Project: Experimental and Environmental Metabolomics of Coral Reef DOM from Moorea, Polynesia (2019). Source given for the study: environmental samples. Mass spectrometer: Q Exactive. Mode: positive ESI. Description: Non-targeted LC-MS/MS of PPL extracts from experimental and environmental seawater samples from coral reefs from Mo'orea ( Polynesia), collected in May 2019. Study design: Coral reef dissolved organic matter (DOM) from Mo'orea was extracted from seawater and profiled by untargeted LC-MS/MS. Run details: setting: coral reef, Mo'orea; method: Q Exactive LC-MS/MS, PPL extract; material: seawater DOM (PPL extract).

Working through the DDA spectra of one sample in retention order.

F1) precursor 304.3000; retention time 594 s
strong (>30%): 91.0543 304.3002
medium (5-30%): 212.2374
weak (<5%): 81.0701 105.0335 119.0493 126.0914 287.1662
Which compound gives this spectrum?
Benzododecinium, CCCCCCCCCCCC[N+](C)(C)Cc1ccccc1 or a close isomer (C21H38N, [M]+). Likely class: Benzene and substituted derivatives.
Candidates for C21H38N [M]+, with the chance of each: Benzododecinium, CCCCCCCCCCCC[N+](C)(C)Cc1ccccc1 0.96 | something else 0.04
Peaks: 304.3002 precursor | 212.2374 C14H30N+ (C7H8 lost) | 91.0543 C7H7+

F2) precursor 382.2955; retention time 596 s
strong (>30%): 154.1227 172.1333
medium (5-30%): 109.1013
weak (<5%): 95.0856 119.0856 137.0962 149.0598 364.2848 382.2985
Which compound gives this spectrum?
Ion formula C22H40NO4+; adduct and structure open.
Peaks: 382.2985 precursor | 364.2848 C22H38NO3+ (H2O lost) | 172.1333 C9H18NO2+ | 154.1227 C9H16NO+ | 109.1013 C8H13+ | 95.0856 C7H11+

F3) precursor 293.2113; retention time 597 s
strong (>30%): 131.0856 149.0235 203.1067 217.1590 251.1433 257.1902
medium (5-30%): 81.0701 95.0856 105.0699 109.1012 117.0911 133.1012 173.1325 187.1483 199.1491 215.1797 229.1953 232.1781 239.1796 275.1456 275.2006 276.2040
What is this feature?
Ion formula C18H29O3+; adduct and structure open.
Peaks: 275.2006 C18H27O2+ (H2O lost) | 257.1902 C18H25O+ (2 H2O lost) | 239.1796 C18H23+ (3 H2O lost) | 229.1953 C17H25+ (CH2O2 + H2O lost) | 217.1590 C15H21O+ (C3H8O2 lost) | 215.1797 C16H23+ (C2H6O3 lost) | 199.1491 C15H19+ (C3H10O3 lost) | 187.1483 C14H19+ | 173.1325 C13H17+ | 133.1012 C10H13+ | 131.0856 C10H11+ | 117.0911 C6H13O2+ | 109.1012 C8H13+ | 105.0699 C8H9+ | 95.0856 C7H11+ | 81.0701 C6H9+

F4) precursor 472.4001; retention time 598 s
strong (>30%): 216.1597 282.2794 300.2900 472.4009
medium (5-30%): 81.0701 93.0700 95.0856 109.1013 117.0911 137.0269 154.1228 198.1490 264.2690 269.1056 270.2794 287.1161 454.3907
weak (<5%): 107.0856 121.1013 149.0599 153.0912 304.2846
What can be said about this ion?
C27H54NO5+; most likely C27H53NO5 as [M+H]+. No structure assigned.
Peaks: 472.4009 precursor | 454.3907 C27H52NO4+ (H2O lost) | 304.2846 C17H38NO3+ | 300.2900 C18H38NO2+ | 282.2794 C18H36NO+ | 270.2794 C17H36NO+ | 264.2690 C18H34N+ | 216.1597 C11H22NO3+ | 198.1490 C11H20NO2+ | 154.1228 C9H16NO+ | 153.0912 C9H13O2+ | 149.0599 C9H9O2+ | 121.1013 C9H13+ | 117.0911 C6H13O2+ | 109.1013 C8H13+ | 107.0856 C8H11+ | 95.0856 C7H11+ | 93.0700 C7H9+ | 81.0701 C6H9+

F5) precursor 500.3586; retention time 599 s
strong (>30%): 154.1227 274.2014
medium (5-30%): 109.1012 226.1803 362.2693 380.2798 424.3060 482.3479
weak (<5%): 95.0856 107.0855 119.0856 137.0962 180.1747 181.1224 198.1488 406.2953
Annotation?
C27H50NO7+; most likely C27H49NO7 as [M+H]+. No structure assigned.
Peaks: 482.3479 C27H48NO6+ (H2O lost) | 424.3060 C24H42NO5+ (C3H8O2 lost) | 380.2798 C22H38NO4+ | 274.2014 C14H28NO4+ | 226.1803 C13H24NO2+ | 180.1747 C12H22N+ | 154.1227 C9H16NO+ | 109.1012 C8H13+

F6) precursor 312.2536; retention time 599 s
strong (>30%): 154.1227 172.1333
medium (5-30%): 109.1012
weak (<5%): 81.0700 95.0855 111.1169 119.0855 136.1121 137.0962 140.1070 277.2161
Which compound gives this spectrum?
Ion formula C18H34NO3+; adduct and structure open.
Peaks: 172.1333 C9H18NO2+ | 154.1227 C9H16NO+ | 137.0962 C9H13O+ | 109.1012 C8H13+ | 95.0855 C7H11+

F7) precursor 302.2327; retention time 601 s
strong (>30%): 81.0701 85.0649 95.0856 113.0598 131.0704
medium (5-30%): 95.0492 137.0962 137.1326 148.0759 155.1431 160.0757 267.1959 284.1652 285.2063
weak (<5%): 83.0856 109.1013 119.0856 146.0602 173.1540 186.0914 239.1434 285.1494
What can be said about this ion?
Ion formula C16H32NO4+; adduct and structure open.
Peaks: 285.2063 C16H29O4+ (NH3 lost) | 267.1959 C16H27O3+ (H2O + NH3 lost) | 155.1431 C10H19O+ | 137.1326 C10H17+ | 137.0962 C9H13O+ | 131.0704 C6H11O3+ | 119.0856 C9H11+ | 113.0598 C6H9O2+ | 95.0856 C7H11+ | 95.0492 C6H7O+ | 85.0649 C5H9O+ | 81.0701 C6H9+

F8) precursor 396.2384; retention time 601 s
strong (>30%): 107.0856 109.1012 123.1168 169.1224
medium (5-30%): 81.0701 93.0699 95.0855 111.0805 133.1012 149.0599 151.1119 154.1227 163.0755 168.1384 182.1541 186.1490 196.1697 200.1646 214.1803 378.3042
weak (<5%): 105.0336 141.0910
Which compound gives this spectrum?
Ion formula C21H34NO6+; adduct and structure open.
Peaks: 214.1803 C12H24NO2+ | 200.1646 C11H22NO2+ | 196.1697 C12H22NO+ | 186.1490 C10H20NO2+ | 182.1541 C11H20NO+ | 169.1224 C10H17O2+ | 168.1384 C10H18NO+ | 163.0755 C10H11O2+ | 154.1227 C9H16NO+ | 151.1119 C10H15O+ | 149.0599 C9H9O2+ | 133.1012 C10H13+ | 123.1168 C9H15+ | 111.0805 C7H11O+ | 109.1012 C8H13+ | 107.0856 C8H11+ | 105.0336 C7H5O+ | 95.0855 C7H11+ | 93.0699 C7H9+ | 81.0701 C6H9+

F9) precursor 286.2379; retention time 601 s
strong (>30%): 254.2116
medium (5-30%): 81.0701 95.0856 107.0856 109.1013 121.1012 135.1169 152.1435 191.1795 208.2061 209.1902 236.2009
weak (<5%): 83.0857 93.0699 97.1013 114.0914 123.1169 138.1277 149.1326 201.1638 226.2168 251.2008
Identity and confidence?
Ion formula C16H32NO3+; adduct and structure open.
Peaks: 254.2116 C15H28NO2+ (CH4O lost) | 251.2008 C16H27O2+ (H2O + NH3 lost) | 236.2009 C15H26NO+ (CH6O2 lost) | 209.1902 C14H25O+ (C2H7NO2 lost) | 208.2061 C14H26N+ (C2H6O3 lost) | 201.1638 C15H21+ (CH11NO3 lost) | 191.1795 C14H23+ (C2H9NO3 lost) | 152.1435 C10H18N+ | 149.1326 C11H17+ | 138.1277 C9H16N+ | 135.1169 C10H15+ | 121.1012 C9H13+ | 109.1013 C8H13+ | 107.0856 C8H11+ | 97.1013 C7H13+ | 95.0856 C7H11+ | 83.0857 C6H11+ | 81.0701 C6H9+

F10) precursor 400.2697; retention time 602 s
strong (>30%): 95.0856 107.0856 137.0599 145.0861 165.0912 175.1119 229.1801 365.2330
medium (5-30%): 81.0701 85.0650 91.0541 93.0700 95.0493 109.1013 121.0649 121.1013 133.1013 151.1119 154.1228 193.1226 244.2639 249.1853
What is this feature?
Ion formula probably C21H38NO6+.
Peaks: 365.2330 C21H33O5+ (H2O + NH3 lost) | 249.1853 C16H25O2+ | 244.2639 C15H34NO+ | 229.1801 C13H25O3+ | 193.1226 C12H17O2+ | 175.1119 C12H15O+ | 165.0912 C10H13O2+ | 154.1228 C9H16NO+ | 151.1119 C10H15O+ | 145.0861 C7H13O3+ | 137.0599 C8H9O2+ | 133.1013 C10H13+ | 121.1013 C9H13+ | 121.0649 C8H9O+ | 109.1013 C8H13+ | 107.0856 C8H11+ | 95.0856 C7H11+ | 95.0493 C6H7O+ | 93.0700 C7H9+ | 91.0541 C7H7+ | 85.0650 C5H9O+ | 81.0701 C6H9+

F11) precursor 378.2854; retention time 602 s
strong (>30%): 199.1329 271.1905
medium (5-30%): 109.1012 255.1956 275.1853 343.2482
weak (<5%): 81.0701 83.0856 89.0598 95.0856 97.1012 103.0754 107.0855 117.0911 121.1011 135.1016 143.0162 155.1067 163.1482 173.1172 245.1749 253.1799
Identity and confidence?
C19H40NO6+; most likely C19H36O6 as [M+NH4]+. No structure assigned.
Peaks: 343.2482 C19H35O5+ (H2O + NH3 lost) | 275.1853 C14H27O5+ | 199.1329 C11H19O3+ | 163.1482 C12H19+ | 135.1016 C6H15O3+ | 117.0911 C6H13O2+ | 109.1012 C8H13+ | 103.0754 C5H11O2+ | 95.0856 C7H11+ | 81.0701 C6H9+

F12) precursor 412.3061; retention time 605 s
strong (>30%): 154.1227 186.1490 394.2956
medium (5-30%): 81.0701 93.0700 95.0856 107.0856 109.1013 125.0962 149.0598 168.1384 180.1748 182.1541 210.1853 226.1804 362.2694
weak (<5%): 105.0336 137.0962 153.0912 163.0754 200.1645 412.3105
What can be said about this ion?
C23H42NO5+; most likely C23H41NO5 as [M+H]+. No structure assigned.
Peaks: 412.3105 precursor | 394.2956 C23H40NO4+ (H2O lost) | 362.2694 C22H36NO3+ (CH6O2 lost) | 226.1804 C13H24NO2+ | 210.1853 C13H24NO+ | 200.1645 C11H22NO2+ | 186.1490 C10H20NO2+ | 182.1541 C11H20NO+ | 180.1748 C12H22N+ | 168.1384 C10H18NO+ | 154.1227 C9H16NO+ | 153.0912 C9H13O2+ | 149.0598 C9H9O2+ | 125.0962 C8H13O+ | 109.1013 C8H13+ | 107.0856 C8H11+ | 95.0856 C7H11+ | 93.0700 C7H9+ | 81.0701 C6H9+

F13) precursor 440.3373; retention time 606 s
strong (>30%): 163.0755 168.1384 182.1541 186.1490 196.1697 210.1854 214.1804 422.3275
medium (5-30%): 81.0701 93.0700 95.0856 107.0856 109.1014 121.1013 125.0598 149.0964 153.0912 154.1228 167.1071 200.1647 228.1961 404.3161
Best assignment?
Ion formula probably C25H46NO5+.
Peaks: 422.3275 C25H44NO4+ (H2O lost) | 404.3161 C25H42NO3+ (2 H2O lost) | 228.1961 C13H26NO2+ | 214.1804 C12H24NO2+ | 210.1854 C13H24NO+ | 200.1647 C11H22NO2+ | 196.1697 C12H22NO+ | 186.1490 C10H20NO2+ | 182.1541 C11H20NO+ | 168.1384 C10H18NO+ | 167.1071 C10H15O2+ | 163.0755 C10H11O2+ | 154.1228 C9H16NO+ | 153.0912 C9H13O2+ | 149.0964 C10H13O+ | 125.0598 C7H9O2+ | 121.1013 C9H13+ | 109.1014 C8H13+ | 107.0856 C8H11+ | 95.0856 C7H11+ | 93.0700 C7H9+ | 81.0701 C6H9+

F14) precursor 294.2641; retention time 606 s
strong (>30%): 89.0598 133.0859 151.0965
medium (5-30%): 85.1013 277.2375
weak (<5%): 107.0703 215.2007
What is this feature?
C15H36NO4+; most likely C15H32O4 as [M+NH4]+. No structure assigned. Likely class: Organooxygen compounds.
Candidates for C15H32O4 [M+NH4]+, with the chance of each: 2-[2-(2-nonoxyethoxy)ethoxy]ethanol, CCCCCCCCCOCCOCCOCCO 0.45 | 2-[2-[2-(7-methyloctoxy)ethoxy]ethoxy]ethanol, CC(C)CCCCCCOCCOCCOCCO 0.04 | something else 0.51
Peaks: 277.2375 C15H33O4+ (NH3 lost) | 151.0965 C6H15O4+ | 107.0703 C4H11O3+ | 85.1013 C6H13+

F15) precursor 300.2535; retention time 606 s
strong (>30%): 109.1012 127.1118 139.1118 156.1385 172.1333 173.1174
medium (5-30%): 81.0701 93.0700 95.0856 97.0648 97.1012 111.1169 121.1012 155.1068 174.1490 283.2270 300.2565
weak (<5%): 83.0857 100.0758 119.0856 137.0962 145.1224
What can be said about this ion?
Ion formula C17H34NO3+; adduct and structure open.
Peaks: 300.2565 precursor | 283.2270 C17H31O3+ (NH3 lost) | 174.1490 C9H20NO2+ | 173.1174 C9H17O3+ | 172.1333 C9H18NO2+ | 156.1385 C9H18NO+ | 155.1068 C9H15O2+ | 139.1118 C9H15O+ | 137.0962 C9H13O+ | 127.1118 C8H15O+ | 121.1012 C9H13+ | 111.1169 C8H15+ | 109.1012 C8H13+ | 100.0758 C5H10NO+ | 97.1012 C7H13+ | 97.0648 C6H9O+ | 95.0856 C7H11+ | 93.0700 C7H9+ | 83.0857 C6H11+ | 81.0701 C6H9+

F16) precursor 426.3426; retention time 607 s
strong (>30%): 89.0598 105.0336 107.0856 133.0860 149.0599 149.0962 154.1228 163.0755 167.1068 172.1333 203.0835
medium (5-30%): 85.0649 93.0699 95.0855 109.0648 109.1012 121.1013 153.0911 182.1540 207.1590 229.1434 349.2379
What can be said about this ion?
Ion formula C21H48NO7+; adduct and structure open. Likely class: Organooxygen compounds.
Peaks: 229.1434 C12H21O4+ | 207.1590 C10H23O4+ | 182.1540 C11H20NO+ | 172.1333 C9H18NO2+ | 167.1068 C10H15O2+ | 163.0755 C10H11O2+ | 154.1228 C9H16NO+ | 153.0911 C9H13O2+ | 149.0962 C10H13O+ | 149.0599 C9H9O2+ | 133.0860 C6H13O3+ | 121.1013 C9H13+ | 109.1012 C8H13+ | 109.0648 C7H9O+ | 107.0856 C8H11+ | 105.0336 C7H5O+ | 95.0855 C7H11+ | 93.0699 C7H9+ | 89.0598 C4H9O2+ | 85.0649 C5H9O+

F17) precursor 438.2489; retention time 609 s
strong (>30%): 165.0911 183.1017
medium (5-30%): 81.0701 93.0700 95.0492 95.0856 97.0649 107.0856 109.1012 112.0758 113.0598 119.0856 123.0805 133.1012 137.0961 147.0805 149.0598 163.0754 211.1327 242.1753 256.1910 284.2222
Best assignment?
C23H36NO7+; most likely C23H32O7 as [M+NH4]+. No structure assigned.
Peaks: 284.2222 C16H30NO3+ | 256.1910 C14H26NO3+ | 242.1753 C13H24NO3+ | 211.1327 C12H19O3+ | 183.1017 C10H15O3+ | 165.0911 C10H13O2+ | 163.0754 C10H11O2+ | 149.0598 C9H9O2+ | 147.0805 C10H11O+ | 137.0961 C9H13O+ | 133.1012 C10H13+ | 123.0805 C8H11O+ | 119.0856 C9H11+ | 113.0598 C6H9O2+ | 109.1012 C8H13+ | 107.0856 C8H11+ | 97.0649 C6H9O+ | 95.0856 C7H11+ | 95.0492 C6H7O+ | 93.0700 C7H9+ | 81.0701 C6H9+

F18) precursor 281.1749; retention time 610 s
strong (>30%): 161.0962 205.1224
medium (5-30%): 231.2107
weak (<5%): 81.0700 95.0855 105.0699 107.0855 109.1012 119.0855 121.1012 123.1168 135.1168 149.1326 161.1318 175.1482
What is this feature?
C16H25O4+; most likely C16H24O4 as [M+H]+. No structure assigned.
Candidates for C16H24O4 [M+H]+, with the chance of each: COCCOCCOC(=O)c1ccc(C(C)(C)C)cc1 (in silico) 0.18 | something else 0.82
Peaks: 205.1224 C13H17O2+ (C3H8O2 lost) | 161.0962 C11H13O+ | 105.0699 C8H9+ | 95.0855 C7H11+

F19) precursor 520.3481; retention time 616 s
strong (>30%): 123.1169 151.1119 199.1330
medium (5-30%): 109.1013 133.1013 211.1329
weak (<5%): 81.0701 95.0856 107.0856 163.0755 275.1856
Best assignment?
C26H50NO9+; most likely C26H46O9 as [M+NH4]+. No structure assigned.
Peaks: 275.1856 C14H27O5+ | 211.1329 C12H19O3+ | 199.1330 C11H19O3+ | 151.1119 C10H15O+ | 133.1013 C10H13+ | 123.1169 C9H15+ | 109.1013 C8H13+

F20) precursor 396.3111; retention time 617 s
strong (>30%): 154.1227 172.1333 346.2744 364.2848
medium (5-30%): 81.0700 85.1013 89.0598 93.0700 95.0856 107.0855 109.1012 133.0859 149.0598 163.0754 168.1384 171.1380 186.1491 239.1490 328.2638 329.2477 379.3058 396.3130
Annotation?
Ion formula C23H42NO4+; adduct and structure open.
Peaks: 396.3130 precursor | 364.2848 C22H38NO3+ (CH4O lost) | 346.2744 C22H36NO2+ (CH6O2 lost) | 329.2477 C22H33O2+ (CH9NO2 lost) | 328.2638 C22H34NO+ (CH8O3 lost) | 186.1491 C10H20NO2+ | 172.1333 C9H18NO2+ | 171.1380 C10H19O2+ | 168.1384 C10H18NO+ | 163.0754 C10H11O2+ | 154.1227 C9H16NO+ | 149.0598 C9H9O2+ | 109.1012 C8H13+ | 107.0855 C8H11+ | 95.0856 C7H11+ | 93.0700 C7H9+ | 85.1013 C6H13+ | 81.0700 C6H9+

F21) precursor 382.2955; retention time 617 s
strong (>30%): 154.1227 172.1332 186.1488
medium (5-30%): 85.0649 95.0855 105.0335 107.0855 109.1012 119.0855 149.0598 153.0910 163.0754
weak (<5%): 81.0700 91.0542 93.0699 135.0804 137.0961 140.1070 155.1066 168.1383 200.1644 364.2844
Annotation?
Ion formula C22H40NO4+; adduct and structure open.
Peaks: 186.1488 C10H20NO2+ | 172.1332 C9H18NO2+ | 163.0754 C10H11O2+ | 155.1066 C9H15O2+ | 154.1227 C9H16NO+ | 153.0910 C9H13O2+ | 149.0598 C9H9O2+ | 137.0961 C9H13O+ | 119.0855 C9H11+ | 109.1012 C8H13+ | 107.0855 C8H11+ | 105.0335 C7H5O+ | 95.0855 C7H11+ | 93.0699 C7H9+ | 85.0649 C5H9O+ | 81.0700 C6H9+

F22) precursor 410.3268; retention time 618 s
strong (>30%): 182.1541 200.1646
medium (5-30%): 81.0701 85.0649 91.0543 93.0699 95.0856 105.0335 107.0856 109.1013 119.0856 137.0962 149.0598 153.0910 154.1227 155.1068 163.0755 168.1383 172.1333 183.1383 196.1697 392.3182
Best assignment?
Ion formula C24H44NO4+; adduct and structure open.
Peaks: 200.1646 C11H22NO2+ | 196.1697 C12H22NO+ | 183.1383 C11H19O2+ | 182.1541 C11H20NO+ | 172.1333 C9H18NO2+ | 168.1383 C10H18NO+ | 163.0755 C10H11O2+ | 155.1068 C9H15O2+ | 154.1227 C9H16NO+ | 153.0910 C9H13O2+ | 149.0598 C9H9O2+ | 137.0962 C9H13O+ | 119.0856 C9H11+ | 109.1013 C8H13+ | 107.0856 C8H11+ | 105.0335 C7H5O+ | 95.0856 C7H11+ | 93.0699 C7H9+ | 91.0543 C7H7+ | 85.0649 C5H9O+ | 81.0701 C6H9+

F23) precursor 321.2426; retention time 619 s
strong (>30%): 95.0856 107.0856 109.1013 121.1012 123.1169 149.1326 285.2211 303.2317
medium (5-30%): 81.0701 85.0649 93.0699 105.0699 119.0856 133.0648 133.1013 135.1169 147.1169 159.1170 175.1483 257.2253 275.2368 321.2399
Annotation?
C20H33O3+; most likely C20H32O3 as [M+H]+. No structure assigned.
Peaks: 321.2399 precursor | 303.2317 C20H31O2+ (H2O lost) | 285.2211 C20H29O+ (2 H2O lost) | 275.2368 C19H31O+ (CH2O2 lost) | 175.1483 C13H19+ | 159.1170 C12H15+ | 149.1326 C11H17+ | 147.1169 C11H15+ | 135.1169 C10H15+ | 133.1013 C10H13+ | 133.0648 C9H9O+ | 123.1169 C9H15+ | 121.1012 C9H13+ | 119.0856 C9H11+ | 109.1013 C8H13+ | 107.0856 C8H11+ | 105.0699 C8H9+ | 95.0856 C7H11+ | 93.0699 C7H9+ | 85.0649 C5H9O+ | 81.0701 C6H9+

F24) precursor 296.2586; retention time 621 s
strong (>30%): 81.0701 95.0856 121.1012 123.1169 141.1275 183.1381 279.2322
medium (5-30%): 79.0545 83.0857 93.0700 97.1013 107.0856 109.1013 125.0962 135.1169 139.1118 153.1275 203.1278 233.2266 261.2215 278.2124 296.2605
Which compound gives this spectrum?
Ion formula C18H34NO2+; adduct and structure open.
Peaks: 296.2605 precursor | 279.2322 C18H31O2+ (NH3 lost) | 261.2215 C18H29O+ (H2O + NH3 lost) | 233.2266 C17H29+ (CH5NO2 lost) | 183.1381 C11H19O2+ | 153.1275 C10H17O+ | 141.1275 C9H17O+ | 139.1118 C9H15O+ | 135.1169 C10H15+ | 125.0962 C8H13O+ | 123.1169 C9H15+ | 121.1012 C9H13+ | 109.1013 C8H13+ | 107.0856 C8H11+ | 97.1013 C7H13+ | 95.0856 C7H11+ | 93.0700 C7H9+ | 83.0857 C6H11+ | 81.0701 C6H9+ | 79.0545 C6H7+

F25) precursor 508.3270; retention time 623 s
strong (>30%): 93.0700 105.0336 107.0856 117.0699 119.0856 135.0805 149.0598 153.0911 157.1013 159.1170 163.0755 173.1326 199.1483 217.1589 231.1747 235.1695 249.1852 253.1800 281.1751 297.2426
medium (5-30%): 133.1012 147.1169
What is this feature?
Ion formula probably C28H46NO7+.
Peaks: 297.2426 C18H33O3+ | 281.1751 C16H25O4+ | 253.1800 C15H25O3+ | 249.1852 C16H25O2+ | 235.1695 C15H23O2+ | 231.1747 C16H23O+ | 217.1589 C15H21O+ | 199.1483 C15H19+ | 173.1326 C13H17+ | 163.0755 C10H11O2+ | 159.1170 C12H15+ | 157.1013 C12H13+ | 153.0911 C9H13O2+ | 149.0598 C9H9O2+ | 147.1169 C11H15+ | 135.0805 C9H11O+ | 133.1012 C10H13+ | 119.0856 C9H11+ | 117.0699 C9H9+ | 107.0856 C8H11+ | 105.0336 C7H5O+ | 93.0700 C7H9+
